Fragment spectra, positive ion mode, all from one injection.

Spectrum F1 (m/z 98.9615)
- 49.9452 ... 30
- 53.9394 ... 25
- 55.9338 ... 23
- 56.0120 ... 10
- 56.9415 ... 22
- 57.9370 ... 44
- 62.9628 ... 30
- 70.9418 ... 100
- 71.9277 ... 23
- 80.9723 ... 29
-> No confident match or formula.

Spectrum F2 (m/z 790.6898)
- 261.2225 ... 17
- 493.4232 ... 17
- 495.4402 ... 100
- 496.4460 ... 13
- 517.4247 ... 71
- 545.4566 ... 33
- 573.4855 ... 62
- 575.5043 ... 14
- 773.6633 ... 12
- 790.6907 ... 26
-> [M+NH4]+ of TG 46:3, C49H88O6 (rule-based lipid annotation).
Assigned peaks: 790.6907: C49H92NO6+ precursor; 773.6633: C49H89O6+ loss of NH3; 575.5043: C37H67O4+; 573.4855: C37H65O4+; 545.4566: C35H61O4+; 517.4247: C33H57O4+; 495.4402: C31H59O4+; 493.4232: C31H57O4+

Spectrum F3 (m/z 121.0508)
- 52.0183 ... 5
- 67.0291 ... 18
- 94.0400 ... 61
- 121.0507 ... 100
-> [M+H]+ of Purine (C5H4N4); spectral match. c1ncc2nc[nH]c2n1. Class: Organoheterocyclic compounds > Imidazopyrimidines.
Assigned peaks: 121.0507: C5H5N4+ precursor; 94.0400: C4H4N3+ loss of HCN; 67.0291: C3H3N2+ loss of C2H2N2; 52.0183: C3H2N+ loss of C2H3N3

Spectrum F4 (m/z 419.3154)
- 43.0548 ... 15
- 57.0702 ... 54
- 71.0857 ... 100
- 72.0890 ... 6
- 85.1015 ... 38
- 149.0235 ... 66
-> [M+H]+ of Bis(3,5,5-trimethylhexyl) phthalate (C26H42O4); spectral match. CC(CCOC(=O)c1ccccc1C(=O)OCCC(C)CC(C)(C)C)CC(C)(C)C Isomers are not excluded. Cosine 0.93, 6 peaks.
Assigned peaks: 149.0235: C8H5O3+; 85.1015: C6H13+; 71.0857: C5H11+; 57.0702: C4H9+; 43.0548: C3H7+

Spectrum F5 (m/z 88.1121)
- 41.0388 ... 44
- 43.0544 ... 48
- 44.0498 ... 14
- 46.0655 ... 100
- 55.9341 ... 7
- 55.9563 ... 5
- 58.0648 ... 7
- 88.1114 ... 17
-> Best ion formula, uncertain: C5H14N+. Likely class: Organonitrogen compounds. Estimated probability 0.89.
Assigned peaks: 88.1114: C5H14N+ precursor; 58.0648: C3H8N+ loss of C2H6; 46.0655: C2H8N+ loss of C3H6; 44.0498: C2H6N+ loss of C3H8; 43.0544: C3H7+ loss of C2H7N; 41.0388: C3H5+ loss of C2H9N

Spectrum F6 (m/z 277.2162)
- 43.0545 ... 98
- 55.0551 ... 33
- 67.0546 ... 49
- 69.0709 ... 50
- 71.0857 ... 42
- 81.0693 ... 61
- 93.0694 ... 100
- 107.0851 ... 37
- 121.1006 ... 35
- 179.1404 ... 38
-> Composition C18H29O2+; not identified further. Estimated probability 1.00.
Assigned peaks: 121.1006: C9H13+; 107.0851: C8H11+; 93.0694: C7H9+; 81.0693: C6H9+; 71.0857: C5H11+; 67.0546: C5H7+; 55.0551: C4H7+; 43.0545: C3H7+

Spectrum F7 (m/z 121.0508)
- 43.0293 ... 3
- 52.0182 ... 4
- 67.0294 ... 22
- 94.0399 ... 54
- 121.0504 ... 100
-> Putatively Purine (C5H4N4, [M+H]+): c1ncc2nc[nH]c2n1. (Imidazopyrimidines).
Assigned peaks: 121.0504: C5H5N4+ precursor; 94.0399: C4H4N3+ loss of HCN; 67.0294: C3H3N2+ loss of C2H2N2; 52.0182: C3H2N+ loss of C2H3N3

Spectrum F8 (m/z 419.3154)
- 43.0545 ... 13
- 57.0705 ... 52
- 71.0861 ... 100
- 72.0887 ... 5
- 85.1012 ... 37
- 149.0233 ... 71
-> Bis(3,5,5-trimethylhexyl) phthalate, C26H42O4, [M+H]+, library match (level 2). SMILES CC(CCOC(=O)c1ccccc1C(=O)OCCC(C)CC(C)(C)C)CC(C)(C)C Stereochemistry is not determined.
Assigned peaks: 149.0233: C8H5O3+; 85.1012: C6H13+; 71.0861: C5H11+; 57.0705: C4H9+; 43.0545: C3H7+

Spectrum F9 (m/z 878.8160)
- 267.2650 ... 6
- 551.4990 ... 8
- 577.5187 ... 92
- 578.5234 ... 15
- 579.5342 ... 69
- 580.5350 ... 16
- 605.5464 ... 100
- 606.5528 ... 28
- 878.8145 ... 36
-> Level 3: TG 52:1 | C55H104O6 | [M+NH4]+.
Assigned peaks: 878.8145: C55H108NO6+ precursor; 579.5342: C37H71O4+; 577.5187: C37H69O4+

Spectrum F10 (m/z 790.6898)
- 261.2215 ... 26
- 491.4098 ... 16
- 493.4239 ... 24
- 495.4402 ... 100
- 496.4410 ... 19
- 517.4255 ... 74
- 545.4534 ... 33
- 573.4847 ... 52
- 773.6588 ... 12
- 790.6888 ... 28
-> triacylglycerol; TG 46:3; C49H88O6; [M+NH4]+.
Assigned peaks: 790.6888: C49H92NO6+ precursor; 517.4255: C33H57O4+; 495.4402: C31H59O4+; 493.4239: C31H57O4+; 491.4098: C31H55O4+; 261.2215: C18H29O+

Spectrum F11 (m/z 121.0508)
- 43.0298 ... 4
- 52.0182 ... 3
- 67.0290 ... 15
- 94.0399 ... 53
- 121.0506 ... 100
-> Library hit: Purine; C5H4N4; [M+H]+; c1ncc2nc[nH]c2n1. Class: Imidazopyrimidines. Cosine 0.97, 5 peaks.
Assigned peaks: 121.0506: C5H5N4+ precursor; 94.0399: C4H4N3+ loss of HCN; 67.0290: C3H3N2+ loss of C2H2N2; 52.0182: C3H2N+ loss of C2H3N3

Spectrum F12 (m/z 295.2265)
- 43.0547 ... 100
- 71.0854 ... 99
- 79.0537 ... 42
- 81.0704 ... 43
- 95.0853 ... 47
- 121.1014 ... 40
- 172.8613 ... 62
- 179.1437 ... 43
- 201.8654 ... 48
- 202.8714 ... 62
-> Composition C18H31O3+; not identified further. Estimated probability 1.00.
Assigned peaks: 179.1437: C12H19O+; 121.1014: C9H13+; 95.0853: C7H11+; 81.0704: C6H9+; 79.0537: C6H7+; 71.0854: C5H11+; 43.0547: C3H7+

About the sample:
Organism: Homo sapiens
Mass spectrometer: 6545 Q-TOF LC/MS
Sample: dose: 05 uL injection
Study: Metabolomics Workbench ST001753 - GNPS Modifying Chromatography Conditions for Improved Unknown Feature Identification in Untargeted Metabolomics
